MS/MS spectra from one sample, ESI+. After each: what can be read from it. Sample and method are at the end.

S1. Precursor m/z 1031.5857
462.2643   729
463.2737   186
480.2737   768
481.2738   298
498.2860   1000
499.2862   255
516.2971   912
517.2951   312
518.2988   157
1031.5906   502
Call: Best ion formula, uncertain: C52H91N2O14S2+. Estimated probability 0.60. Eluted at 282 s.

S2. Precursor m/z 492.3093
86.0971   58 C5H12N+
104.1062   229 C5H14NO+
110.0716   98
124.9996   69 C2H6O4P+
129.1054   72
147.1160   50 C11H15+
156.0758   110
184.0718   1000 C5H15NO4P+
185.0760   91
227.1140   56
Call: Lipid: LPC 16:2 (C24H46NO7P, [M+H]+). The chain is known only by its carbons and double bonds. Eluted at 356 s.

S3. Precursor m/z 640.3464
161.1313   34
188.0928   124
220.0367   200 C7H11NO5P+
268.0583   76
283.0207   35
286.0689   39
286.9921   39
304.0755   32
337.2721   1000 C21H37O3+
338.2777   207
Call: Composition C29H55NO12P+; not identified further. Class: Glycerophospholipids. Estimated probability 1.00. Eluted at 367 s.

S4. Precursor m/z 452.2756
93.0698   67 C7H9+
95.0859   81 C7H11+
98.9815   48
107.0830   50
135.1155   65 C10H15+
155.0072   52
280.2630   185 C18H34NO+
281.2682   63
311.2562   1000 C19H35O3+
312.2612   175
Call: LPE 16:1, C21H42NO7P, [M+H]+; lysophosphatidylethanolamine by its class-specific fragments. Eluted at 370 s.

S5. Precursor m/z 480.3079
95.0839   125
97.1005   71 C7H13+
107.0847   87 C8H11+
109.1005   81 C8H13+
121.1001   94 C9H13+
135.1166   148 C10H15+
149.1312   83 C11H17+
308.2904   141
339.2874   1000 C21H39O3+
340.2929   198
Call: LPE 18:1, C23H46NO7P, [M+H]+; lysophosphatidylethanolamine by its class-specific fragments. Eluted at 398 s.

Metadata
Sample origin: Mus musculus
Mass spectrometer: maXis
Health: healthy
Extract: methanol-water (7:3)
Background: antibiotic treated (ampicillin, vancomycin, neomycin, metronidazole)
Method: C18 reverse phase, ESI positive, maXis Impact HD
Treatment: vehicle gavage
Material: duodenum
Dataset: Antibiotic Mice All Tissue
Keywords: Antibiotics, Bile Acids, Mice tissue
